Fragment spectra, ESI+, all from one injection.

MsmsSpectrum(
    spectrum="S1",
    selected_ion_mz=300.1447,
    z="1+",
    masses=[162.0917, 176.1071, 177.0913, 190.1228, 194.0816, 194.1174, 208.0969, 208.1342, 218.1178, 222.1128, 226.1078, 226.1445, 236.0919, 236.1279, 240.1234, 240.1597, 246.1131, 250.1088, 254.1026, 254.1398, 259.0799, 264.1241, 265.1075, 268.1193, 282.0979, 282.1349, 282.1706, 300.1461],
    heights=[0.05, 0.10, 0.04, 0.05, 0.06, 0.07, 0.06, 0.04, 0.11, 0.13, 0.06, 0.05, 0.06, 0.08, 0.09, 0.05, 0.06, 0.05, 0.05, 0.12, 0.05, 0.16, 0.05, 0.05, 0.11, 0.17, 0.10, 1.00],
    ion=["C10H12NO+ (loss of C4H10O5)", "C11H14NO+ (loss of C3H8O5)", "C11H13O2+ (loss of C3H9NO4)", "C12H16NO+ (loss of C2H6O5)", "C10H12NO3+ (loss of C4H10O3)", "C11H16NO2+ (loss of C3H6O4)", "C11H14NO3+ (loss of C3H8O3)", "C12H18NO2+ (loss of C2H4O4)", "C13H16NO2+ (loss of CH6O4)", "C12H16NO3+ (loss of C2H6O3)", "C11H16NO4+ (loss of C3H6O2)", "C12H20NO3+ (loss of C2H2O3)", "C12H14NO4+ (loss of C2H8O2)", "C13H18NO3+ (loss of CH2O2 + H2O)", "C12H18NO4+ (loss of C2H4O2)", "", "C14H16NO3+ (loss of 3 H2O)", "", "C12H16NO5+ (loss of C2H6O)", "C13H20NO4+ (loss of CH2O2)", "", "C14H18NO4+ (loss of 2 H2O)", "C14H17O5+ (loss of H2O + NH3)", "C13H18NO5+ (loss of CH4O)", "", "C14H20NO5+ (loss of H2O)", "", "precursor"]
)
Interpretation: The ion is C14H22NO6+. Eluted at 125 s.

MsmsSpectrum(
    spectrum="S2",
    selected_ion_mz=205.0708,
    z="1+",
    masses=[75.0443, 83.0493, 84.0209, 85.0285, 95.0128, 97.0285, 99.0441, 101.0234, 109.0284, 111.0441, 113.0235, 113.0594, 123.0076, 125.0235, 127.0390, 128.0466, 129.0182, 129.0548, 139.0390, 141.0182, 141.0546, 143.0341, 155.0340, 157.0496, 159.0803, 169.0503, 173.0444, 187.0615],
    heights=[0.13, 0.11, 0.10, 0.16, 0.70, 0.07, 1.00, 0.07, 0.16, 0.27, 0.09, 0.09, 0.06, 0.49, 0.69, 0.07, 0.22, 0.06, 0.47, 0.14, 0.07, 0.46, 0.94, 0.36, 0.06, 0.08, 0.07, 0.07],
    ion=["C3H7O2+ (loss of C5H6O4)", "C5H7O+ (loss of C3H6O5)", "", "C4H5O2+ (loss of C4H8O4)", "C5H3O2+ (loss of C3H10O4)", "C5H5O2+ (loss of C3H8O4)", "C5H7O2+ (loss of C3H6O4)", "C4H5O3+ (loss of C4H8O3)", "C6H5O2+ (loss of C2H8O4)", "C6H7O2+ (loss of C2H6O4)", "C5H5O3+ (loss of C3H8O3)", "C6H9O2+ (loss of C2H4O4)", "", "C6H5O3+ (loss of C2H8O3)", "C6H7O3+ (loss of C2H6O3)", "", "C5H5O4+ (loss of C3H8O2)", "C6H9O3+ (loss of C2H4O3)", "C7H7O3+ (loss of CH6O3)", "C6H5O4+ (loss of C2H8O2)", "C7H9O3+ (loss of CH2O2 + H2O)", "C6H7O4+ (loss of C2H6O2)", "C7H7O4+ (loss of CH6O2)", "C7H9O4+ (loss of CH4O2)", "", "C8H9O4+ (loss of 2 H2O)", "C7H9O5+ (loss of CH4O)", ""]
)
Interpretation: The ion is C8H13O6+. Eluted at 114 s.

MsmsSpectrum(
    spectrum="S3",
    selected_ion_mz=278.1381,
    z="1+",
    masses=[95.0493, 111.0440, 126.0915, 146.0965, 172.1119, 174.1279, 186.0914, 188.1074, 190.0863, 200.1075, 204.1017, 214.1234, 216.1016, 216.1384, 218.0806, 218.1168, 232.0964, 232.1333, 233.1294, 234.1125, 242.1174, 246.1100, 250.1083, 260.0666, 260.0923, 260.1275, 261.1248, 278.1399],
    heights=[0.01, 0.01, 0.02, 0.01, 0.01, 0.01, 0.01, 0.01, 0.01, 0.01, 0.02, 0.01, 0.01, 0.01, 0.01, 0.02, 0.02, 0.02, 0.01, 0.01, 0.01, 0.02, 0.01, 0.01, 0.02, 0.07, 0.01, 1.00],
    ion=["C6H7O+ (loss of C9H13NO3)", "C6H7O2+ (loss of C9H13NO2)", "C7H12NO+ (loss of C8H8O3)", "C10H12N+ (loss of C5H8O4)", "C12H14N+ (loss of C3H6O4)", "C12H16N+ (loss of C3H4O4)", "C12H12NO+ (loss of C3H8O3)", "C12H14NO+ (loss of C3H6O3)", "C11H12NO2+ (loss of C4H8O2)", "C13H14NO+ (loss of C2H6O3)", "C12H14NO2+ (loss of C3H6O2)", "C14H16NO+ (loss of CH2O2 + H2O)", "C13H14NO2+ (loss of C2H6O2)", "C14H18NO+ (loss of CH2O3)", "C12H12NO3+ (loss of C3H8O)", "C13H16NO2+ (loss of C2H4O2)", "C13H14NO3+ (loss of C2H6O)", "C14H18NO2+ (loss of CH2O2)", "", "C13H16NO3+ (loss of C2H4O)", "C15H16NO2+ (loss of 2 H2O)", "", "C13H16NO4+ (loss of C2H4)", "", "", "C15H18NO3+ (loss of H2O)", "", "precursor"]
)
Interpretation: The ion is C15H20NO4+. Eluted at 127 s.

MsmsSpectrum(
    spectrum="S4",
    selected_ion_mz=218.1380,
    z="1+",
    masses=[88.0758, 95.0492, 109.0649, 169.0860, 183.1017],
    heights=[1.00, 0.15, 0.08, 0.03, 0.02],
    ion=["C4H10NO+ (loss of C6H10O3)", "C6H7O+ (loss of C4H13NO3)", "C7H9O+ (loss of C3H11NO3)", "", ""]
)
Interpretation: The ion is C10H20NO4+. Eluted at 123 s.

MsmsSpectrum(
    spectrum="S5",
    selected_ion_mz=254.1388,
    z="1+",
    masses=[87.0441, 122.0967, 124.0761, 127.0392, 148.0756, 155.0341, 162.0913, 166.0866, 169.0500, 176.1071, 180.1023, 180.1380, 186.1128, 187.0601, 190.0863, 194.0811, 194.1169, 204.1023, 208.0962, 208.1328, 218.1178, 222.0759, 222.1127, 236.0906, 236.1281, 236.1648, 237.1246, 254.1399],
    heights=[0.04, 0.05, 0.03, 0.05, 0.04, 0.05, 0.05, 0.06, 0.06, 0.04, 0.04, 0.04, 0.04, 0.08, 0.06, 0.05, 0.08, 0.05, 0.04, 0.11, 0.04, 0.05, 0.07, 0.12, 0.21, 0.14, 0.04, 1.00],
    ion=["C4H7O2+ (loss of C9H13NO2)", "C8H12N+ (loss of C5H8O4)", "C7H10NO+ (loss of C6H10O3)", "C6H7O3+ (loss of C7H13NO)", "C9H10NO+ (loss of C4H10O3)", "C7H7O4+ (loss of C6H13N)", "C10H12NO+ (loss of C3H8O3)", "C9H12NO2+ (loss of C4H8O2)", "C8H9O4+ (loss of C5H11N)", "C11H14NO+ (loss of C2H6O3)", "C10H14NO2+ (loss of C3H6O2)", "C11H18NO+ (loss of C2H2O3)", "C9H16NO3+ (loss of C4H4O)", "", "C11H12NO2+ (loss of C2H8O2)", "C10H12NO3+ (loss of C3H8O)", "C11H16NO2+ (loss of C2H4O2)", "C12H14NO2+ (loss of CH6O2)", "C11H14NO3+ (loss of C2H6O)", "C12H18NO2+ (loss of CH2O2)", "C13H16NO2+ (loss of 2 H2O)", "", "C12H16NO3+ (loss of CH4O)", "", "C13H18NO3+ (loss of H2O)", "", "", "precursor"]
)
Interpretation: The ion is C13H20NO4+. Eluted at 113 s.

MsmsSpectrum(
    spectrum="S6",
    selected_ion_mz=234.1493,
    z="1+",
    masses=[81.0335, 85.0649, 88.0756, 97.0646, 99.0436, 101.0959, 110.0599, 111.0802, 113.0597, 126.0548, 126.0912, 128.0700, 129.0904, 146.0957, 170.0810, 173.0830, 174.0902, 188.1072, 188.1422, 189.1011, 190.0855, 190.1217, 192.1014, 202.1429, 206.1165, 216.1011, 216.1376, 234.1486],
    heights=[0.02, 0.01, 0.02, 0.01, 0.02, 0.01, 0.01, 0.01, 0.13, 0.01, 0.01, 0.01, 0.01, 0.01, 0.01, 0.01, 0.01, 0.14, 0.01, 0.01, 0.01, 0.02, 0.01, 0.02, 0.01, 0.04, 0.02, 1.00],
    ion=["C5H5O+ (loss of C9H15NO)", "C5H9O+ (loss of C9H11NO)", "C4H10NO+ (loss of C10H10O)", "C6H9O+ (loss of C8H11NO)", "C5H7O2+ (loss of C9H13N)", "C6H13O+ (loss of C8H7NO)", "C6H8NO+ (loss of C8H12O)", "C7H11O+ (loss of C7H9NO)", "C6H9O2+ (loss of C8H11N)", "C6H8NO2+ (loss of C8H12)", "C7H12NO+ (loss of C7H8O)", "C6H10NO2+ (loss of C8H10)", "C7H13O2+ (loss of C7H7N)", "C10H12N+ (loss of C4H8O2)", "", "", "", "C12H14NO+ (loss of C2H6O)", "", "", "C11H12NO2+ (loss of C3H8)", "", "C11H14NO2+ (loss of C3H6)", "", "", "", "C14H18NO+ (loss of H2O)", "precursor"]
)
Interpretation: The ion is C14H20NO2+. Eluted at 119 s.

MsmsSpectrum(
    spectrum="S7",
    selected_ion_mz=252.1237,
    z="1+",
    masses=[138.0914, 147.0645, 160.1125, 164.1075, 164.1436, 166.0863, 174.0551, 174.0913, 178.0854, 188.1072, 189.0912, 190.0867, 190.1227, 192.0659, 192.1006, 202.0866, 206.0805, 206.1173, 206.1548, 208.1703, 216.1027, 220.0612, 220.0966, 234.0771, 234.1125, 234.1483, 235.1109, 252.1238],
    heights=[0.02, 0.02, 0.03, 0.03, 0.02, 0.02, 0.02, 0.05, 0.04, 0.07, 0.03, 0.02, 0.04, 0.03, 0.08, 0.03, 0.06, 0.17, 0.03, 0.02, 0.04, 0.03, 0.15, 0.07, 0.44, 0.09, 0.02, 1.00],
    ion=["C8H12NO+ (loss of C5H6O3)", "C6H11O4+ (loss of C7H7N)", "C11H14N+ (loss of C2H4O4)", "C10H14NO+ (loss of C3H4O3)", "C11H18N+ (loss of C2O4)", "C9H12NO2+ (loss of C4H6O2)", "C10H8NO2+ (loss of C3H10O2)", "C11H12NO+ (loss of C2H6O3)", "C10H12NO2+ (loss of C3H6O2)", "C12H14NO+ (loss of CH2O2 + H2O)", "C12H13O2+ (loss of CH5NO2)", "C11H12NO2+ (loss of C2H6O2)", "C12H16NO+ (loss of CH2O3)", "C10H10NO3+ (loss of C3H8O)", "", "C12H12NO2+ (loss of CH6O2)", "C11H12NO3+ (loss of C2H6O)", "C12H16NO2+ (loss of CH2O2)", "", "", "C13H14NO2+ (loss of 2 H2O)", "", "C12H14NO3+ (loss of CH4O)", "", "C13H16NO3+ (loss of H2O)", "", "", "precursor"]
)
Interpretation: The ion is C13H18NO4+. Eluted at 130 s.

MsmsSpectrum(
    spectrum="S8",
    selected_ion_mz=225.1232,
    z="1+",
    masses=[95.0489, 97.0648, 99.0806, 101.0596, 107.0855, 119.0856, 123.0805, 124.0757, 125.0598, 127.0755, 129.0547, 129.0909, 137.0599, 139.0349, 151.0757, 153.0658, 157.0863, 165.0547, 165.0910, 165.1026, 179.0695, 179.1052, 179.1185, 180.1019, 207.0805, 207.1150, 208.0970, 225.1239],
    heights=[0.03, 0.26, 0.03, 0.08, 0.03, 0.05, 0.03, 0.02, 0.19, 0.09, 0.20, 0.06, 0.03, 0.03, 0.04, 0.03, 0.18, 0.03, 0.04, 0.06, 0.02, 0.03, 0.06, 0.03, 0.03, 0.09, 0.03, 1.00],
    ion=["C6H7O+ (loss of C5H10N2O2)", "C6H9O+ (loss of C5H8N2O2)", "C6H11O+ (loss of C5H6N2O2)", "C5H9O2+ (loss of C6H8N2O)", "C8H11+ (loss of C3H6N2O3)", "C9H11+ (loss of C2H6N2O3)", "C8H11O+ (loss of C3H6N2O2)", "C7H10NO+ (loss of C4H7NO2)", "C7H9O2+ (loss of C4H8N2O)", "C7H11O2+ (loss of C4H6N2O)", "C6H9O3+ (loss of C5H8N2)", "C7H13O2+ (loss of C4H4N2O)", "C8H9O2+ (loss of C3H8N2O)", "", "C9H11O2+ (loss of C2H6N2O)", "C7H9N2O2+ (loss of C4H8O)", "C8H13O3+ (loss of C3H4N2)", "C9H9O3+ (loss of C2H8N2)", "C10H13O2+ (loss of CH4N2O)", "C9H13N2O+ (loss of C2H4O2)", "C10H11O3+ (loss of CH6N2)", "", "C10H15N2O+ (loss of CH2O2)", "C10H14NO2+ (loss of CH3NO)", "", "", "C11H14NO3+ (loss of NH3)", "precursor"]
)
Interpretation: The ion is C11H17N2O3+. Eluted at 113 s.

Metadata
Source given for the study: environmental samples
Mass spectrometer: Q Exactive
Preparation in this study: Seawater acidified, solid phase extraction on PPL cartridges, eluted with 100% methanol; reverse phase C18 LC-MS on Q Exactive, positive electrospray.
This injection: method: C18 reverse phase, Q Exactive, positive ESI; material: dissolved organic matter from seawater (PPL extract); extract: solid phase extraction (PPL), methanol; setting: Station M
Dataset: Lab ETNP 2017 and 2018
